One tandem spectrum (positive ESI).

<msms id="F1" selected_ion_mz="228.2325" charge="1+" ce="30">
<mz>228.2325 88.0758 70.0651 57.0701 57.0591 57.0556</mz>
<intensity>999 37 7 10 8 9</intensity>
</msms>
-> Ion C14H30NO+, likely [M+H]+ of C14H29NO; structure open. (p = 0.91). Observed at 99 s.
Ranked candidates for C14H29NO [M+H]+: 4-decylmorpholine, CCCCCCCCCCN1CCOCC1 (0.35) | something else (0.65)
Assigned peaks: 228.2325 precursor | 88.0758 C4H10NO+ | 70.0651 C4H8N+ | 57.0701 C4H9+

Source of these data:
Organism: Arabidopsis thaliana
Mass spectrometer: Thermo Q Exactive HF hybrid Orbitrap
This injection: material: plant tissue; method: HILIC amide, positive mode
Study: Arabidopsis Nit1 knockout metabolomics
